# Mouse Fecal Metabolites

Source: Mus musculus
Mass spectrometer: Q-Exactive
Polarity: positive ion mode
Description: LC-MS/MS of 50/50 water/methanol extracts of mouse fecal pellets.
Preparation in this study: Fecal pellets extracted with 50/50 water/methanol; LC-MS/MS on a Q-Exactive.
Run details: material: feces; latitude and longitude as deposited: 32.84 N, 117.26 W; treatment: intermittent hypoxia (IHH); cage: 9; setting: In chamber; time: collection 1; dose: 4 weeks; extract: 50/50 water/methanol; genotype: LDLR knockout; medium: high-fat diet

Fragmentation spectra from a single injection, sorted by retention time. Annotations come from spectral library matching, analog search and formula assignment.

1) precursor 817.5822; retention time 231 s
strong (>30%): 355.2630 [C24H35O2+] 373.2736 [C24H37O3+]
medium (5-30%): 107.0855 [C8H11+] 133.1013 [C10H13+] 147.1169 [C11H15+] 159.1167 [C12H15+] 161.1324 [C12H17+] 211.1482 [C16H19+] 213.1641 [C16H21+] 247.1690 [C16H23O2+] 261.1844 [C17H25O2+] 337.2517 [C24H33O+] 356.2664 374.2773
weak (<5%): 119.0856 [C9H11+] 145.1012 [C11H13+] 207.1383 [C13H19O2+] 259.1691 [C17H23O2+]
Call: Ion formula C48H81O10+; adduct and structure open. Likely class: Steroids and steroid derivatives.
Possible structures for C24H40O5 [2M+H]+ (probability): cholic acid, CC(CCC(=O)O)C1CCC2C3C(O)CC4CC(O)CCC4(C)C3CC(O)C12C 0.30 | other 0.70

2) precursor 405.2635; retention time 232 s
strong (>30%): 209.1326 [C16H17+ loss of C8H20O5] 229.1585 [C16H21O+ loss of C8H16O4] 323.2362 [C23H31O+ loss of CH6O4] 351.2317 [C24H31O2+ loss of 3 H2O] 369.2424 [C24H33O3+ loss of 2 H2O] 370.2458
medium (5-30%): 95.0855 [C7H11+] 119.0857 [C9H11+] 159.1168 [C12H15+] 199.1485 [C15H19+] 213.1640 [C16H21+ loss of C8H16O5] 227.1432 [C16H19O+ loss of C8H18O4] 324.2391 333.2207 [C24H29O+ loss of H8O4] 341.2473 [C23H33O2+ loss of CH2O2 + H2O] 352.2350 353.2468 387.2530 [C24H35O4+ loss of H2O]
Call: C24H37O5+; most likely C24H36O5 as [M+H]+. No structure assigned. Likely class: Steroids and steroid derivatives.
Possible structures for C24H36O5 [M+H]+ (probability): 7beta-hydroxy-3,12-dioxo-5beta-cholan-24-oate, CC(CCC(=O)O)C1CCC2C3C(O)CC4CC(=O)CCC4(C)C3CC(=O)C12C 0.10 | other 0.90

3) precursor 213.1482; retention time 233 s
strong (>30%): 67.0545 [C5H7+ loss of C7H14O3] 69.0702 [C5H9+ loss of C7H12O3] 81.0700 [C6H9+ loss of C6H12O3] 83.0856 [C6H11+ loss of C6H10O3] 93.0698 [C7H9+ loss of C5H12O3] 95.0855 [C7H11+ loss of C5H10O3] 107.0855 [C8H11+ loss of C4H10O3] 121.1012 [C9H13+ loss of C3H8O3] 149.1326 [C11H17+ loss of CH2O2 + H2O]
medium (5-30%): 55.0547 [C4H7+ loss of C8H14O3] 79.0544 [C6H7+ loss of C6H14O3] 91.0541 [C7H7+ loss of C5H14O3] 97.0648 [C6H9O+ loss of C6H12O2] 109.1014 [C8H13+ loss of C4H8O3] 111.0804 [C7H11O+ loss of C5H10O2] 133.1013 [C10H13+ loss of C2H8O3] 135.1169 [C10H15+ loss of C2H6O3] 159.1171 [C12H15+ loss of 3 H2O]
Call: Ion formula C12H21O3+; adduct and structure open.

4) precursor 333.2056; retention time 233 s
strong (>30%): 81.0700 [C6H9+] 91.0541 [C7H7+] 95.0855 [C7H11+] 107.0856 [C8H11+] 109.1012 [C8H13+] 251.1790 [C19H23+ loss of CH6O4] 269.1895 [C19H25O+ loss of CH2O2 + H2O] 279.2313 315.1949 [C20H27O3+ loss of H2O] 333.2056 [C20H29O4+ (precursor)]
medium (5-30%): 67.0545 [C5H7+] 93.0698 [C7H9+] 105.0710 [C8H9+] 119.0857 [C9H11+] 121.1013 [C9H13+] 133.1016 [C10H13+] 149.0963 [C10H13O+ loss of C10H16O3] 241.1988
Call: Ion formula C20H29O4+; adduct and structure open.

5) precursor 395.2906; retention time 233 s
strong (>30%): 70.0654 [C4H8N+] 87.0917 [C4H11N2+] 272.1276 359.2692 [C22H35N2O2+ loss of 2 H2O] 377.2796 [C22H37N2O3+ loss of H2O]
medium (5-30%): 67.0546 [C5H7+] 81.0700 [C6H9+] 88.0757 [C4H10NO+] 95.0854 [C7H11+] 109.1024 [C8H13+] 147.0805 [C10H11O+] 163.0775 175.0756 [C11H11O2+] 245.1896 [C17H25O+ loss of C5H14N2O3] 273.1844 330.2423 [C21H32NO2+ loss of CH7NO2] 360.2767 378.2835
Call: C22H39N2O4+; most likely C22H38N2O4 as [M+H]+. No structure assigned.

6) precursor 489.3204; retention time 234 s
strong (>30%): 95.0855 107.0855 [C8H11+] 109.1013 [C8H13+] 119.0857 [C9H11+] 121.1013 [C9H13+] 133.1013 [C10H13+] 135.1170 [C10H15+] 145.1012 [C11H13+] 147.1170 [C11H15+] 159.1168 [C12H15+] 161.1324 [C12H17+] 171.1168 [C13H15+] 173.1326 [C13H17+] 175.1483 [C13H19+] 185.1326 [C14H17+] 187.1483 [C14H19+] 191.1432 [C13H19O+] 199.1485 [C15H19+]
Call: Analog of Bridgesigenin A (CC1(CO)CC2C3=CCC4C5(C)CCC(O)C(C)(C)C5CCC4(C)C3(C)C3CC2(CC1O)C(=O)O3); mass difference +1.9793, +O -CH2. Likely C29H44O6, observed as [M+H]+. The formula is firmer than the structure.

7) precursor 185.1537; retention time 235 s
strong (>30%): 69.0702 [C5H9+ loss of C6H12O2] 83.0856 [C6H11+ loss of C5H10O2] 93.0699 [C7H9+ loss of C4H12O2] 107.0855 [C8H11+ loss of C3H10O2] 149.1325 [C11H17+ loss of 2 H2O] 167.1430 [C11H19O+ loss of H2O]
medium (5-30%): 55.0547 [C4H7+ loss of C7H14O2] 57.0703 [C4H9+ loss of C7H12O2] 67.0545 [C5H7+ loss of C6H14O2] 71.0858 [C5H11+ loss of C6H10O2] 81.0700 [C6H9+ loss of C5H12O2] 95.0855 [C7H11+ loss of C4H10O2] 97.0648 [C6H9O+ loss of C5H12O] 97.1012 [C7H13+ loss of C4H8O2] 109.1012 [C8H13+ loss of C3H8O2] 111.0805 [C7H11O+ loss of C4H10O] 121.1012 [C9H13+ loss of C2H8O2] 150.1359
Call: Ion formula C11H21O2+; adduct and structure open.

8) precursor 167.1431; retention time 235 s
strong (>30%): 69.0702 [C5H9+ loss of C6H10O] 81.0700 [C6H9+ loss of C5H10O] 83.0856 [C6H11+ loss of C5H8O] 84.9598 93.0699 [C7H9+ loss of C4H10O] 95.0855 [C7H11+ loss of C4H8O] 107.0855 [C8H11+ loss of C3H8O] 121.1013 [C9H13+ loss of C2H6O] 149.1326 [C11H17+ loss of H2O] 167.1431 [C11H19O+ (precursor)]
medium (5-30%): 55.0547 [C4H7+ loss of C7H12O] 67.0546 [C5H7+ loss of C6H12O] 71.0494 [C4H7O+ loss of C7H12] 97.0648 [C6H9O+ loss of C5H10] 109.1012 [C8H13+ loss of C3H6O] 111.0806 [C7H11O+ loss of C4H8] 123.1169 [C9H15+ loss of C2H4O] 150.1360
Call: Ion formula C11H19O+; adduct and structure open.

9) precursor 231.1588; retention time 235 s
strong (>30%): 149.1326 [C11H17+ loss of CH6O4] 167.1431 [C11H19O+ loss of CH2O2 + H2O] 204.1022
medium (5-30%): 69.0702 [C5H9+ loss of C7H14O4] 81.0700 [C6H9+ loss of C6H14O4] 83.0856 [C6H11+ loss of C6H12O4] 93.0699 [C7H9+ loss of C5H14O4] 95.0855 [C7H11+ loss of C5H12O4] 97.0648 [C6H9O+ loss of C6H14O3] 97.1012 [C7H13+ loss of C5H10O4] 107.0857 [C8H11+ loss of C4H12O4] 109.1012 [C8H13+ loss of C4H10O4] 111.0805 [C7H11O+ loss of C5H12O3] 121.1013 [C9H13+ loss of C3H10O4] 150.1361 168.1488 177.1639 185.1539 [C11H21O2+ loss of CH2O2]
Call: C12H23O4+; most likely C12H22O4 as [M+H]+. No structure assigned. Likely class: Fatty Acyls.
Possible structures for C12H22O4 [M+H]+ (probability): Dodecanedioic acid, O=C(O)CCCCCCCCCCC(=O)O 0.07 | 11-formyloxyundecanoic acid, O=COCCCCCCCCCCC(=O)O 0.03 | other 0.90

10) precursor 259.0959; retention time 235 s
strong (>30%): 121.0649 [C8H9O+ (piece *C(C)c1ccc(O)cc1)] 149.0598 [C9H9O2+ (piece *C(=O)C(C)c1ccc(O)cc1)]
medium (5-30%): 107.0492 [C7H7O+ loss of C8H8O3] 119.0492 [C8H7O+ loss of C7H8O3] 137.0599 [C8H9O2+ loss of C7H6O2] 150.0631 165.0547 [C9H9O3+ (piece *C(C)C(=O)c1ccc(O)cc1O)] 213.0911 [C14H13O2+ loss of CH2O2] 259.0960 [C15H15O4+ (precursor)]
weak (<5%): 122.0682 241.0857
Call: [M+H]+ of C15H14O4: O-Desmethylangolensin, CC(C(=O)c1ccc(O)cc1O)c1ccc(O)cc1. Likely class: Stilbenes.
Possible structures for C15H14O4 [M+H]+ (probability): O-Desmethylangolensin, CC(C(=O)c1ccc(O)cc1O)c1ccc(O)cc1 0.97 | other 0.03

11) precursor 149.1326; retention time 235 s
strong (>30%): 81.0700 [C6H9+ loss of C5H8] 93.0699 [C7H9+ loss of C4H8] 107.0856 [C8H11+ loss of C3H6] 121.0649 121.1013 [C9H13+ loss of C2H4] 149.1326 [C11H17+ (precursor)]
medium (5-30%): 56.0500 67.0546 [C5H7+ loss of C6H10] 67.9352 69.0702 [C5H9+ loss of C6H8] 79.0545 [C6H7+ loss of C5H10] 91.0542 [C7H7+ loss of C4H10] 104.0539 105.0700 [C8H9+ loss of C3H8] 121.0299 122.0194 126.9734 133.0333
Call: Ion formula C11H17+; adduct and structure open. Possibly formed in the source.

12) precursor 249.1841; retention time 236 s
strong (>30%): 81.0700 [C6H9+ loss of C10H16O2] 93.0699 [C7H9+ loss of C9H16O2] 95.0855 [C7H11+ loss of C9H14O2] 107.0856 [C8H11+ loss of C8H14O2] 121.1013 [C9H13+ loss of C7H12O2] 135.1170 [C10H15+ loss of C6H10O2] 249.1847 [C16H25O2+ (precursor)]
medium (5-30%): 67.0546 [C5H7+ loss of C11H18O2] 79.0544 [C6H7+ loss of C10H18O2] 83.0856 [C6H11+ loss of C10H14O2] 119.0856 [C9H11+ loss of C7H14O2] 123.0455 133.1015 [C10H13+ loss of C6H12O2] 137.0963 [C9H13O+ loss of C7H12O] 149.1327 [C11H17+ loss of C5H8O2] 167.1433 [C11H19O+ loss of C5H6O] 185.1536 [C11H21O2+ loss of C5H4] 231.1761 [C16H23O+ loss of H2O]
Call: Ion formula C16H25O2+; adduct and structure open.

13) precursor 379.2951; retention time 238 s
strong (>30%): 72.0810 [C4H10N+] 344.2581 [C22H34NO2+ loss of H2O + NH3] 361.2847 [C22H37N2O2+ loss of H2O]
medium (5-30%): 67.0545 [C5H7+] 81.0700 [C6H9+] 109.1012 [C8H13+] 147.0805 [C10H11O+] 151.0753 [C9H11O2+] 163.0752 [C10H11O2+] 175.0754 [C11H11O2+] 227.1792 245.1895 [C17H25O+ loss of C5H14N2O2] 255.1737 273.1841 290.2106 [C18H28NO2+ loss of C4H11NO] 345.2614 362.2882 379.2952 [C22H39N2O3+ (precursor)]
Call: C22H39N2O3+; most likely C22H38N2O3 as [M+H]+. No structure assigned.

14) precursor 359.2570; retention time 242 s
strong (>30%): 81.0700 [C6H9+] 95.0854 [C7H11+] 341.2475 [C23H33O2+ loss of H2O] 342.2507
medium (5-30%): 67.0546 [C5H7+] 72.0810 93.0699 [C7H9+] 107.0855 [C8H11+] 109.1013 [C8H13+] 119.0858 [C9H11+] 121.1014 [C9H13+] 133.1013 [C10H13+] 135.1171 [C10H15+] 145.1014 [C11H13+] 159.1189 171.1169 [C13H15+ loss of C10H20O3] 324.2946 341.3219
Call: Ion formula C23H35O3+; adduct and structure open.
Possible structures for C23H38O5 [M+H-2H2O]+ (probability): Noravicholic acid, CC(CC(=O)O)C1C(O)CC2C3C(O)CC4CC(O)CCC4(C)C3CCC21C 0.07 | Norcholic acid, CC(CC(=O)O)C1CCC2C3C(O)CC4CC(O)CCC4(C)C3CC(O)C12C 0.04 | other 0.89

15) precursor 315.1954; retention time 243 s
strong (>30%): 251.1790 [C19H23+ loss of CH2O2 + H2O] 269.1894 [C19H25O+ loss of CH2O2]
medium (5-30%): 67.0545 [C5H7+] 81.0700 [C6H9+] 85.0284 [C4H5O2+] 95.0855 [C7H11+] 107.0855 [C8H11+] 109.1013 [C8H13+] 133.1014 [C10H13+ loss of C10H14O3] 175.1118 [C12H15O+ loss of C8H12O2] 195.1171 [C15H15+ loss of C5H12O3] 209.1327 [C16H17+ loss of C4H10O3] 213.1275 [C15H17O+ loss of C5H10O2] 252.1824 270.1930 279.2308 297.1841 [C20H25O2+ loss of H2O] 315.1949 [C20H27O3+ (precursor)]
Call: Ion formula C20H27O3+; adduct and structure open. Likely class: Prenol lipids.

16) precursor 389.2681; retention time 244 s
strong (>30%): 149.0233 [C8H5O3+] 335.2362 [C24H31O+ loss of 3 H2O] 353.2472 [C24H33O2+ loss of 2 H2O] 355.2626 371.2579 [C24H35O3+ loss of H2O]
medium (5-30%): 81.0699 [C6H9+] 95.0854 [C7H11+] 107.0867 [C8H11+] 133.1013 [C10H13+] 145.1013 [C11H13+] 147.1169 [C11H15+] 159.1167 [C12H15+] 199.1483 [C15H19+ loss of C9H18O4] 317.2258 [C24H29+ loss of H8O4] 336.2396 354.2509 372.2609 389.2686 [C24H37O4+ (precursor)]
Call: Ion formula C24H37O4+; adduct and structure open. Likely class: Steroids and steroid derivatives.

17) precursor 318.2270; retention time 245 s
strong (>30%): 81.0700 [C6H9+] 95.0855 [C7H11+] 109.1012 [C8H13+] 139.0755 [C8H11O2+ loss of C8H21NO3] 201.1639 [C15H21+ loss of CH11NO5] 219.1751 [C15H23O+ loss of CH9NO4] 237.1851 [C15H25O2+ loss of CH7NO3] 265.1796 [C16H25O3+ loss of 2 H2O + NH3]
medium (5-30%): 67.0546 [C5H7+] 93.0709 [C7H9+] 107.0856 [C8H11+] 119.0855 [C9H11+ loss of C7H21NO5] 121.1013 [C9H13+ loss of C7H19NO5] 123.1183 133.1030 135.1171 [C10H15+ loss of C6H17NO5] 147.1188 153.0910 [C9H13O2+ loss of C7H19NO3]
Call: C16H32NO5+; most likely C16H28O5 as [M+NH4]+. No structure assigned.

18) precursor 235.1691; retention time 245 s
strong (>30%): 217.1587 [C15H21O+ loss of H2O]
medium (5-30%): 218.1620 235.1690 [C15H23O2+ (precursor)]
Call: Ion formula C15H23O2+; adduct and structure open.

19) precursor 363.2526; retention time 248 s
strong (>30%): 159.1167 [C12H15+] 253.1947 [C19H25+ loss of C3H10O4] 271.2052 [C19H27O+ loss of C3H8O3] 327.2315 [C22H31O2+ loss of 2 H2O] 345.2422 [C22H33O3+ loss of H2O]
medium (5-30%): 81.0699 [C6H9+] 95.0856 [C7H11+] 105.0698 [C8H9+] 107.0855 [C8H11+] 121.1026 133.1016 [C10H13+] 145.1015 [C11H13+] 147.1169 [C11H15+] 161.1324 [C12H17+] 299.2411 309.2204 [C22H29O+ loss of 3 H2O] 328.2347 346.2509
Call: C22H35O4+; most likely C22H34O4 as [M+H]+. No structure assigned. Likely class: Steroids and steroid derivatives.
Possible structures (probability): Dinorhyocholic acid, CC(C(=O)O)C1CCC2C3C(O)C(O)C4CC(O)CCC4(C)C3CCC12C as [M+H-H2O]+ 0.12 | CC1C(=O)OC2CC3C4CCC5CC(O)C(O)CC5(C)C4CCC3(C)C21 as [M+H]+ 0.09 | CC(C(=O)O)C1CCC2C3CCC4CC(O)CCC4(C)C3C(=O)CC12C as [M+H]+ 0.08 | Dinoravicholic acid, CC(C(=O)O)C1C(O)CC2C3C(O)CC4CC(O)CCC4(C)C3CCC21C as [M+H-H2O]+ 0.07 | other 0.64

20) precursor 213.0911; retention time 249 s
strong (>30%): 107.0491 [C7H7O+ loss of C7H6O] 135.0442 [C8H7O2+ loss of C6H6] 213.0910 [C14H13O2+ (precursor)]
medium (5-30%): 91.0541 [C7H7+ loss of C7H6O2] 103.0542 [C8H7+ loss of C6H6O2] 121.0284 [C7H5O2+ loss of C7H8] 136.0476 167.0854 [C13H11+ loss of CH2O2]
weak (<5%): 108.0524 109.0284 195.0804 [C14H11O+ loss of H2O]
Call: Ion formula C14H13O2+; adduct and structure open. Likely class: Stilbenes.

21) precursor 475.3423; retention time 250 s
strong (>30%): 81.0699 [C6H9+] 95.0855 [C7H11+] 107.0855 [C8H11+] 109.1012 [C8H13+] 119.0855 [C9H11+] 121.1013 [C9H13+] 133.1013 [C10H13+] 145.1013 [C11H13+] 147.1169 [C11H15+] 159.1190 161.1323 [C12H17+] 173.1325 [C13H17+] 175.1482 [C13H19+] 187.1484 [C14H19+] 201.1639 [C15H21+] 219.1778 439.3218 [C29H43O3+ loss of 2 H2O] 457.3323 [C29H45O4+ loss of H2O]
Call: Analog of ilexgeninA (CC1CCC2(C(=O)O)CCC3(C)C(=CCC4C5(C)CCC(O)C(C)(C(=O)O)C5CCC43C)C2C1(C)O); mass difference -27.9949, -CO. That gives C29H46O5 ([M+H]+). The formula is firmer than the structure.

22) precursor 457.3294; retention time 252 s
strong (>30%): 81.0700 [C6H9+] 95.0855 [C7H11+] 107.0855 [C8H11+] 109.1012 [C8H13+] 119.0857 [C9H11+] 121.1013 [C9H13+] 133.1012 [C10H13+] 135.1168 [C10H15+] 145.1012 [C11H13+] 147.1169 [C11H15+] 149.1324 [C11H17+] 159.1167 [C12H15+] 161.1324 [C12H17+] 173.1326 [C13H17+] 175.1481 [C13H19+] 187.1482 [C14H19+] 201.1640 [C15H21+] 205.1589 [C14H21O+]
Call: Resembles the [M+H-H2O]+ spectrum of Asiatic Acid (CC1CCC2(C(=O)O)CCC3(C)C(=CCC4C5(C)CC(O)C(O)C(C)(CO)C5CCC43C)C2C1C, m/z 471.3469); the precursor differs by -CH2. Ion formula C29H45O4+. The scaffold is a hypothesis. Possibly an in-source product of 21.

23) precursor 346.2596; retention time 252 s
strong (>30%): 81.0700 [C6H9+] 95.0856 [C7H11+] 109.1013 [C8H13+] 173.1174 [C9H17O3+ loss of C9H19NO2] 179.1431 [C12H19O+ loss of C6H17NO4] 275.1997 [C18H27O2+ loss of H9NO3]
medium (5-30%): 67.0545 [C5H7+] 69.0708 [C5H9+] 93.0699 [C7H9+] 107.0869 [C8H11+] 119.0871 121.1029 133.1031 147.1189 155.1088 159.1191 273.2261 293.2154
Call: C18H36NO5+; most likely C18H32O5 as [M+NH4]+. No structure assigned. Likely class: Fatty Acyls.

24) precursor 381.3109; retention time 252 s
strong (>30%): 72.0810 [C4H10N+] 346.2737 [C22H36NO2+ loss of H2O + NH3] 363.3003 [C22H39N2O2+ loss of H2O]
medium (5-30%): 69.0702 [C5H9+] 81.0700 [C6H9+] 83.0857 [C6H11+] 135.0808 [C9H11O+] 151.0754 [C9H11O2+] 163.0753 [C10H11O2+] 165.0911 [C10H13O2+] 175.1144 229.1948 247.2094 275.1999 292.2264 [C18H30NO2+ loss of C4H11NO] 293.2299 347.2775 364.3038
Call: C22H41N2O3+; most likely C22H40N2O3 as [M+H]+. No structure assigned.

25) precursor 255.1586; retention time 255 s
strong (>30%): 195.1382 [C12H19O2+ loss of C2H4O2]
medium (5-30%): 57.0703 [C4H9+ loss of C10H14O4] 109.1012 [C8H13+ loss of C6H10O4] 137.0963 [C9H13O+ loss of C5H10O3] 139.0755 [C8H11O2+ loss of C6H12O2] 149.1326 [C11H17+ loss of C3H6O4] 151.1481 [C11H19+ loss of C3H4O4] 167.1430 [C11H19O+ loss of C3H4O3] 196.1416 255.1582 [C14H23O4+ (precursor)]
weak (<5%): 95.0855 [C7H11+ loss of C7H12O4] 111.0806 125.0962 [C8H13O+ loss of C6H10O3] 135.0807 [C9H11O+ loss of C5H12O3] 175.1483 191.1434 [C13H19O+ loss of CH2O2 + H2O] 193.1590 [C13H21O+ loss of CH2O3]
Call: Ion formula C14H23O4+; adduct and structure open.

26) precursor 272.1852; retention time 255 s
strong (>30%): 195.1382 [C12H19O2+ loss of C2H7NO2] 255.1587 [C14H23O4+ loss of NH3]
medium (5-30%): 109.1013 [C8H13+ loss of C6H13NO4] 139.0755 [C8H11O2+ loss of C6H15NO2] 149.1326 [C11H17+ loss of C3H9NO4] 151.1482 [C11H19+ loss of C3H7NO4] 196.1416 256.1618
weak (<5%): 57.0708 [C4H9+] 95.0854 137.0961 167.1427 [C11H19O+ loss of C3H7NO3] 193.1593
Call: Ion formula C14H26NO4+; adduct and structure open.

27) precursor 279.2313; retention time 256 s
strong (>30%): 67.0545 [C5H7+] 81.0700 [C6H9+ loss of C12H22O2] 95.0855 [C7H11+ loss of C11H20O2] 109.1012 [C8H13+ loss of C10H18O2]
medium (5-30%): 69.0702 [C5H9+] 79.0543 [C6H7+] 83.0856 [C6H11+ loss of C12H20O2] 93.0699 [C7H9+ loss of C11H22O2] 105.0700 [C8H9+ loss of C10H22O2] 107.0855 [C8H11+ loss of C10H20O2] 121.1012 [C9H13+ loss of C9H18O2] 123.1169 [C9H15+ loss of C9H16O2] 133.1014 [C10H13+ loss of C8H18O2] 135.1169 [C10H15+ loss of C8H16O2] 137.1343 147.1168 [C11H15+ loss of C7H16O2] 161.1324 [C12H17+ loss of C6H14O2] 261.2205 [C18H29O+ loss of H2O]
Call: Ion formula C18H31O2+; adduct and structure open. Likely class: Fatty Acyls.

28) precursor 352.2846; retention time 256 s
strong (>30%): 151.1138 281.2257 [C21H29+ loss of H9NO3] 299.2359 [C21H31O+ loss of 2 H2O + NH3] 317.2476 [C21H33O2+ loss of H2O + NH3] 335.2386
medium (5-30%): 81.0699 [C6H9+] 85.0656 [C5H9O+] 95.0854 [C7H11+] 107.0856 [C8H11+] 121.1011 [C9H13+] 133.1029 147.1168 [C11H15+] 157.1032 159.1168 [C12H15+ loss of C9H23NO3] 211.1480 300.2393 318.2515 352.2847 [C21H38NO3+ (precursor)]
Call: C21H38NO3+; most likely C21H34O3 as [M+NH4]+. No structure assigned. Likely class: Steroids and steroid derivatives.
Possible structures for C21H34O3 [M+NH4]+ (probability): 5alpha-pregnan-3alpha,11beta-diol-20-one, CC(=O)C1CCC2C3CCC4CC(O)CCC4(C)C3C(O)CC12C 0.14 | CC(=O)C1CCC2C3CC(O)C4CC(O)CCC4(C)C3CCC12C 0.10 | 3alpha,12alpha-Dihydroxy-5beta-pregnan-20-one, CC(=O)C1CCC2C3CCC4CC(O)CCC4(C)C3CC(O)C12C 0.04 | CC(=O)C1(O)CCC2C3CCC4CC(O)CCC4(C)C3CCC21C 0.04 | other 0.68

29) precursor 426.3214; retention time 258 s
strong (>30%): 355.2628 [C24H35O2+ loss of H9NO3] 373.2734 [C24H37O3+ loss of 2 H2O + NH3] 374.2768
medium (5-30%): 107.0854 [C8H11+] 119.0857 [C9H11+] 121.1012 [C9H13+] 133.1012 [C10H13+] 145.1012 [C11H13+] 147.1168 [C11H15+] 159.1167 [C12H15+] 161.1323 [C12H17+] 207.1379 213.1637 [C16H21+] 231.1741 247.1688 261.1842 337.2515 [C24H33O+ loss of H11NO4] 356.2663
Call: cholic acid, C24H40O5, [M+NH4]+, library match (level 2). SMILES CC(CCC(=O)O)C1CCC2C3C(O)CC4CC(O)CCC4(C)C3CC(O)C12C. Belongs to Steroids and steroid derivatives.
